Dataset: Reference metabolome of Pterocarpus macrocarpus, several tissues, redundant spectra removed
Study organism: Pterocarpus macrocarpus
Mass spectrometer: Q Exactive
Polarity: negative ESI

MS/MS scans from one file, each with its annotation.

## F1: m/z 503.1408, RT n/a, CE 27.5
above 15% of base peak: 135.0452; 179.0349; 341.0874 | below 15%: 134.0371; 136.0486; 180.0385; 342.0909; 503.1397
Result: Ion C21H27O14-, likely [M-H]- of C21H28O14; structure open. Class: Organooxygen compounds. Confidence 1.00.
Annotated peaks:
135.0452 C8H7O2-
179.0349 C9H7O4-
503.1397 C21H27O14- precursor
Possible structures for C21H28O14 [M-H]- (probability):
O=C(O)C=Cc1ccc(OC2OC(CO)C(O)C(O)C2O)c(OC2OC(CO)C(O)C(O)C2O)c1 (in silico), p=20%
O=C(C=Cc1ccc(OC2OC(CO)C(O)C(O)C2O)c(O)c1)OC1OC(CO)C(O)C(O)C1O, p=4%
something else, p=76%

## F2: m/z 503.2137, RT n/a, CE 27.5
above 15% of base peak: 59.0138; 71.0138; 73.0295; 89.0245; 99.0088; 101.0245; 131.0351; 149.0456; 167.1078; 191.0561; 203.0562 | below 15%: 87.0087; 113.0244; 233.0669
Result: The ion is C23H35O12-. Confidence 1.00.
Annotated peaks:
59.0138 C2H3O2-
71.0138 C3H3O2-
73.0295 C3H5O2-
87.0087 C3H3O3-
89.0245 C3H5O3-
99.0088 C4H3O3-
101.0245 C4H5O3-
113.0244 C5H5O3-
131.0351 C5H7O4-
149.0456 C5H9O5-
167.1078 C10H15O2-
191.0561 C7H11O6-
203.0562 C8H11O6-
233.0669 C9H13O7-

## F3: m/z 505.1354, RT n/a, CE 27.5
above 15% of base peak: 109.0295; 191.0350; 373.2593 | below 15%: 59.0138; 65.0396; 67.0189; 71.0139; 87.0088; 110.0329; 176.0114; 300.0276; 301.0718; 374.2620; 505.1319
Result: Ion C24H25O12-, likely [M-H]- of C24H26O12; structure open. Confidence 0.98.
Annotated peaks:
59.0138 C2H3O2-
65.0396 C5H5-
87.0088 C3H3O3-
109.0295 C6H5O2-
191.0350 C10H7O4-
301.0718 C16H13O6-
505.1319 C24H25O12- precursor

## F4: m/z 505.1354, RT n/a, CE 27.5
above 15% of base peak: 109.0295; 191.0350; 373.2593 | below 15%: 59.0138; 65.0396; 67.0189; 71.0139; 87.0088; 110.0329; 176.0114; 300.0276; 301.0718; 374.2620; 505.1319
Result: Ion C24H25O12-, likely [M-H]- of C24H26O12; structure open. Confidence 0.98.
Annotated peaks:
59.0138 C2H3O2-
65.0396 C5H5-
87.0088 C3H3O3-
109.0295 C6H5O2-
191.0350 C10H7O4-
301.0718 C16H13O6-
505.1319 C24H25O12- precursor

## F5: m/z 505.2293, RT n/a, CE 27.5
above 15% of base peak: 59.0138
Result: The ion is C23H37O12-. Confidence 1.00.
Annotated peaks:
59.0138 C2H3O2-

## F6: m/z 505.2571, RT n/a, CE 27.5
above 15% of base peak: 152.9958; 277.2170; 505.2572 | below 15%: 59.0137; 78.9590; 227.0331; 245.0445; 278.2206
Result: Lipid: LPG 18:3 (C24H43O9P, [M-H]-).
Annotated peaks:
78.9590 O3P-
152.9958 C3H6O5P-
505.2572 C24H42O9P- precursor

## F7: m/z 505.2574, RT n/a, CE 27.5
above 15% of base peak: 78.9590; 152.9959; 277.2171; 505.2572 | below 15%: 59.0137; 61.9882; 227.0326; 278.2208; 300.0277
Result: Fragments are those of a lysophosphatidylglycerol. Mass fits LPG 18:3, C24H43O9P, as [M-H]-. The chain is known only by its carbons and double bonds.
Annotated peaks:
78.9590 O3P-
152.9959 C3H6O5P-
227.0326 C6H12O7P-
277.2171 C18H29O2-
505.2572 C24H42O9P- precursor

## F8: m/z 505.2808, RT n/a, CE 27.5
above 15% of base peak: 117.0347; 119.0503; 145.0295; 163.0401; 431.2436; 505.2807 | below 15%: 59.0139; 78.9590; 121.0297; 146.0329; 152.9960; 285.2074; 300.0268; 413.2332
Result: The ion is C28H41O8-. Class: Cinnamic acids and derivatives. Confidence 0.99.
Annotated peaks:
117.0347 C8H5O-
119.0503 C8H7O-
121.0297 C7H5O2-
145.0295 C9H5O2-
163.0401 C9H7O3-
285.2074 C16H29O4-
413.2332 C25H33O5- (C3H8O3 lost)
505.2807 C28H41O8- precursor

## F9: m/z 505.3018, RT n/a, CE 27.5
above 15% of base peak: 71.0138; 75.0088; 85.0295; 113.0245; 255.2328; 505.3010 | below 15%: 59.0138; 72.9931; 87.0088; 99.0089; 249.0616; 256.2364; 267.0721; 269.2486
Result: Ion C25H45O10-, likely [M-H]- of C25H46O10; structure open. Class: Fatty Acyls. Confidence 0.99.
Annotated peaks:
59.0138 C2H3O2-
71.0138 C3H3O2-
72.9931 C2HO3-
75.0088 C2H3O3-
85.0295 C4H5O2-
87.0088 C3H3O3-
99.0089 C4H3O3-
113.0245 C5H5O3-
249.0616 C9H13O8-
255.2328 C16H31O2-
267.0721 C9H15O9-
269.2486 C17H33O2-
505.3010 C25H45O10- precursor
Possible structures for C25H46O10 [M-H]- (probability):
CCCCCCCCCCCCCCCC(=O)OCC(O)COC1OC(C(=O)O)C(O)C(O)C1O (in silico), p=9%
CCCCCCCCCCCCCCCC(=O)OCC(CO)OC1OC(C(=O)O)C(O)C(O)C1O (in silico), p=5%
something else, p=86%

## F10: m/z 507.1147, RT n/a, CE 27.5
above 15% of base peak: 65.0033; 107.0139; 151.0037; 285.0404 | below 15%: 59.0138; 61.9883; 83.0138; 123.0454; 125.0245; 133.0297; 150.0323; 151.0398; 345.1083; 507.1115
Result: The ion is C23H23O13-. Class: Flavonoids. Confidence 1.00.
Annotated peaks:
59.0138 C2H3O2-
65.0033 C4HO-
83.0138 C4H3O2-
123.0454 C7H7O2-
125.0245 C6H5O3-
133.0297 C8H5O2-
150.0323 C8H6O3-•
151.0398 C8H7O3-
285.0404 C15H9O6-
507.1115 C23H23O13- precursor

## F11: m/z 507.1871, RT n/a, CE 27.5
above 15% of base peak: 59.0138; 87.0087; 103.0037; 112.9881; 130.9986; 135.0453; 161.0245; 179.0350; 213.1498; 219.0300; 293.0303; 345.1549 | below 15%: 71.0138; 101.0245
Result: Ion C25H31O11-, likely [M-H]- of C25H32O11; structure open. Confidence 0.98.
Annotated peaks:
59.0138 C2H3O2-
71.0138 C3H3O2-
87.0087 C3H3O3-
101.0245 C4H5O3-
103.0037 C3H3O4-
112.9881 C4HO4-
130.9986 C4H3O5-
135.0453 C8H7O2-
161.0245 C9H5O3-
179.0350 C9H7O4-
213.1498 C12H21O3-
219.0300 C11H7O5-
293.0303 C13H9O8-

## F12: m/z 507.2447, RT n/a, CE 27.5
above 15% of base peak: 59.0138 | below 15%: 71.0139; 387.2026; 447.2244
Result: The ion is C23H39O12-. Confidence 1.00.
Annotated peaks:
59.0138 C2H3O2-
447.2244 C21H35O10- (C2H4O2 lost)

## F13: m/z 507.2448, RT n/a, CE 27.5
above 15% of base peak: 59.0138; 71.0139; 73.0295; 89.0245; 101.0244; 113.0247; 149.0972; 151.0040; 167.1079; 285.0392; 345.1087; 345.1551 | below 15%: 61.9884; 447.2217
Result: The ion is C23H39O12-. Confidence 0.95.
Annotated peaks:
59.0138 C2H3O2-
71.0139 C3H3O2-
73.0295 C3H5O2-
89.0245 C3H5O3-
101.0244 C4H5O3-
113.0247 C5H5O3-
149.0972 C10H13O-
167.1079 C10H15O2-

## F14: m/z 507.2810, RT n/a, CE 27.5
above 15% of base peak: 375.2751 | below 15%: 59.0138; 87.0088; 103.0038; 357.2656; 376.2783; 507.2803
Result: C23H38F3N4O5- fits the precursor and fragments; [M-H]- of C23H39F3N4O5. Structure not assigned.
Annotated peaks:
59.0138 C2H3O2-
87.0088 C3H3O3-
375.2751 C19H34F3N4-
507.2803 C23H38F3N4O5- precursor

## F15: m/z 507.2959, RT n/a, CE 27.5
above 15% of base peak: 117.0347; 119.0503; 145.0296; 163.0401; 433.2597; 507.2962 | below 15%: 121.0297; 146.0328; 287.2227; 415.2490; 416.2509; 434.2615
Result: The ion is C28H43O8-. Confidence 1.00.
Annotated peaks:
117.0347 C8H5O-
119.0503 C8H7O-
145.0296 C9H5O2-
163.0401 C9H7O3-
287.2227 C16H31O4-
415.2490 C25H35O5- (C3H8O3 lost)
433.2597 C25H37O6- (C3H6O2 lost)
507.2962 C28H43O8- precursor

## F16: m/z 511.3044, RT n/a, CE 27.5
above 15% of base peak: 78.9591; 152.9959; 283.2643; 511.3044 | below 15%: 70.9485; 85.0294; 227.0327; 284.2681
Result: lysophosphatidylglycerol; LPG 18:0; C24H49O9P; [M-H]-.
Annotated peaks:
78.9591 O3P-
152.9959 C3H6O5P-
227.0327 C6H12O7P-
283.2643 C18H35O2-
511.3044 C24H48O9P- precursor

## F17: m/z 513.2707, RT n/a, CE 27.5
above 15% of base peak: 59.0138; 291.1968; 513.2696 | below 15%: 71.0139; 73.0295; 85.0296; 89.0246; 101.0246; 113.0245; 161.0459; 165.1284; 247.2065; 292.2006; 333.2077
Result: The ion is C26H41O10-. Confidence 0.99.
Annotated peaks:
59.0138 C2H3O2-
71.0139 C3H3O2-
73.0295 C3H5O2-
85.0296 C4H5O2-
89.0246 C3H5O3-
101.0246 C4H5O3-
113.0245 C5H5O3-
165.1284 C11H17O-
247.2065 C17H27O-
291.1968 C18H27O3-
333.2077 C20H29O4-
513.2696 C26H41O10- precursor

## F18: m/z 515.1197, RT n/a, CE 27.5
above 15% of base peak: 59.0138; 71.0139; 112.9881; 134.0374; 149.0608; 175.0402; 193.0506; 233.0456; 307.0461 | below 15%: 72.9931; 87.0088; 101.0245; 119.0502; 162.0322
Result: Best ion formula, uncertain: C25H23O12-. Confidence 0.83.
Annotated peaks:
59.0138 C2H3O2-
71.0139 C3H3O2-
72.9931 C2HO3-
87.0088 C3H3O3-
101.0245 C4H5O3-
112.9881 C4HO4-
119.0502 C8H7O-
134.0374 C8H6O2-•
149.0608 C9H9O2-
162.0322 C9H6O3-•
175.0402 C10H7O3-
193.0506 C10H9O4-
233.0456 C12H9O5-
307.0461 C14H11O8-

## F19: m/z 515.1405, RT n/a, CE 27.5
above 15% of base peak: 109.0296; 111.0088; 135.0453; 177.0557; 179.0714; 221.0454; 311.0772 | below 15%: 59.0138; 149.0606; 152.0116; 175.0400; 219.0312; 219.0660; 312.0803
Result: Ion C22H27O14-, likely [M-H]- of C22H28O14; structure open. Confidence 0.97.
Annotated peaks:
59.0138 C2H3O2-
109.0296 C6H5O2-
111.0088 C5H3O3-
135.0453 C8H7O2-
149.0606 C9H9O2-
175.0400 C10H7O3-
177.0557 C10H9O3-
179.0714 C10H11O3-
219.0312 C11H7O5-
219.0660 C12H11O4-
221.0454 C11H9O5-
311.0772 C14H15O8-

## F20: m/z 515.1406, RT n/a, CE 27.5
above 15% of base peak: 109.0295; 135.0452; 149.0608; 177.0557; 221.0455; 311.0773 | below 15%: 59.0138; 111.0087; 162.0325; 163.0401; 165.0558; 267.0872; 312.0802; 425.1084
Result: Ion C22H27O14-, likely [M-H]- of C22H28O14; structure open. Confidence 0.99.
Annotated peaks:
59.0138 C2H3O2-
109.0295 C6H5O2-
111.0087 C5H3O3-
135.0452 C8H7O2-
149.0608 C9H9O2-
162.0325 C9H6O3-•
163.0401 C9H7O3-
165.0558 C9H9O3-
177.0557 C10H9O3-
221.0455 C11H9O5-
267.0872 C13H15O6-
311.0773 C14H15O8-

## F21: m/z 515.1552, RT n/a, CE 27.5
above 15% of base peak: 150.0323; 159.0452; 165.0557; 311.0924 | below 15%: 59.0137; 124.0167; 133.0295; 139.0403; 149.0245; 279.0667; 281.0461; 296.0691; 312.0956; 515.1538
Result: Ion C26H27O11-, likely [M-H]- of C26H28O11; structure open. Confidence 0.96.
Annotated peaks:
59.0137 C2H3O2-
133.0295 C8H5O2-
139.0403 C7H7O3-
150.0323 C8H6O3-•
159.0452 C10H7O2-
165.0557 C9H9O3-
281.0461 C16H9O5-
296.0691 C17H12O5-•
311.0924 C18H15O5-
515.1538 C26H27O11- precursor

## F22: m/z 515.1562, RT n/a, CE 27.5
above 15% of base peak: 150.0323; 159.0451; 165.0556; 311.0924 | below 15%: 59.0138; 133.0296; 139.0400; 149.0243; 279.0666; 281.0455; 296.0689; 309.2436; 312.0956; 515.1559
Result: Ion C26H27O11-, likely [M-H]- of C26H28O11; structure open. Confidence 0.96.
Annotated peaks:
59.0138 C2H3O2-
133.0296 C8H5O2-
139.0400 C7H7O3-
150.0323 C8H6O3-•
159.0451 C10H7O2-
165.0556 C9H9O3-
281.0455 C16H9O5-
296.0689 C17H12O5-•
311.0924 C18H15O5-
515.1559 C26H27O11- precursor

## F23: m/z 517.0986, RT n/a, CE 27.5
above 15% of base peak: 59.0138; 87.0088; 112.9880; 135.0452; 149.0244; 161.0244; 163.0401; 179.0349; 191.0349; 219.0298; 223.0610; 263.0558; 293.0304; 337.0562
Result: The ion is C24H21O13-. Confidence 1.00.
Annotated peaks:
59.0138 C2H3O2-
87.0088 C3H3O3-
112.9880 C4HO4-
135.0452 C8H7O2-
149.0244 C8H5O3-
161.0244 C9H5O3-
163.0401 C9H7O3-
179.0349 C9H7O4-
191.0349 C10H7O4-
219.0298 C11H7O5-
223.0610 C11H11O5-
263.0558 C13H11O6-
293.0304 C13H9O8-

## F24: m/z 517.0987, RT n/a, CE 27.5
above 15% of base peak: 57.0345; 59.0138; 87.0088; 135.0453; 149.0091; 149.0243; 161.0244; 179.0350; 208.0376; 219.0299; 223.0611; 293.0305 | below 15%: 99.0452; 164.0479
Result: The ion is C24H21O13-. Confidence 1.00.
Annotated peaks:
57.0345 C3H5O-
59.0138 C2H3O2-
87.0088 C3H3O3-
99.0452 C5H7O2-
135.0453 C8H7O2-
149.0091 C4H5O6-
149.0243 C8H5O3-
161.0244 C9H5O3-
164.0479 C9H8O3-•
179.0350 C9H7O4-
208.0376 C10H8O5-•
219.0299 C11H7O5-
223.0611 C11H11O5-
293.0305 C13H9O8-

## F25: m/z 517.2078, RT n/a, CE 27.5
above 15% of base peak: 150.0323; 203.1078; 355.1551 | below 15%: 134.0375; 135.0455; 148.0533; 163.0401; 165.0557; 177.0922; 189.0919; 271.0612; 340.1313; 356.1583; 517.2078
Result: Ion C27H33O10-, likely [M-H]- of C27H34O10; structure open. Class: Isoflavonoids. Confidence 0.99.
Annotated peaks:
150.0323 C8H6O3-•
165.0557 C9H9O3-
177.0922 C11H13O2-
189.0919 C12H13O2-
203.1078 C13H15O2-
355.1551 C21H23O5-
517.2078 C27H33O10- precursor

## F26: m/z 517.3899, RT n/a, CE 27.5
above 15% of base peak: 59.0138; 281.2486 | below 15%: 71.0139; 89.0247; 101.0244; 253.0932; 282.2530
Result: Best ion formula, uncertain: C32H53O5-. Confidence 0.81.
Annotated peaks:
59.0138 C2H3O2-
281.2486 C18H33O2-

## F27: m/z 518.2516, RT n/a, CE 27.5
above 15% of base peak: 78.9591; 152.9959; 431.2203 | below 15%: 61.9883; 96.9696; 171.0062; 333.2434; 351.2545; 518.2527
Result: Lipid LPS 18:3 (C24H42NO9P, [M-H]-); chains and positions are not fixed. Confidence 0.92.
Annotated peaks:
78.9591 O3P-
96.9696 H2O4P-
152.9959 C3H6O5P-
333.2434 C21H33O3-
518.2527 C24H41NO9P- precursor

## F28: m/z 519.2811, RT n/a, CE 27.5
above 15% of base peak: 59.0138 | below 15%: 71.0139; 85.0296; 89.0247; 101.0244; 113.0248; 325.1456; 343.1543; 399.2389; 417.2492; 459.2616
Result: Best ion formula, uncertain: C25H43O11-. Confidence 0.84.
Annotated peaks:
59.0138 C2H3O2-
71.0139 C3H3O2-
101.0244 C4H5O3-
113.0248 C5H5O3-
399.2389 C21H35O7-

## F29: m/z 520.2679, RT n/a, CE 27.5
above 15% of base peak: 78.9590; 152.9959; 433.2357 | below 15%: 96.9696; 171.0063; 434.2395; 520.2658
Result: Ion C24H43NO9P-, likely [M-H]- of C24H44NO9P; structure open. Class: Glycerophospholipids. Confidence 1.00.
Annotated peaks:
78.9590 O3P-
96.9696 H2O4P-
152.9959 C3H6O5P-
520.2658 C24H43NO9P- precursor

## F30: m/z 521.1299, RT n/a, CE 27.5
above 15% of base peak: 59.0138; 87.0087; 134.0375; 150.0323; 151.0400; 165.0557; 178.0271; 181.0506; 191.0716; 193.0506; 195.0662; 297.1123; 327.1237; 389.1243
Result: Ion C24H25O13-, likely [M-H]- of C24H26O13; structure open. Confidence 0.95.
Annotated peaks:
59.0138 C2H3O2-
87.0087 C3H3O3-
134.0375 C8H6O2-•
150.0323 C8H6O3-•
151.0400 C8H7O3-
165.0557 C9H9O3-
178.0271 C9H6O4-•
181.0506 C9H9O4-
191.0716 C11H11O3-
193.0506 C10H9O4-
195.0662 C10H11O4-
389.1243 C20H21O8-
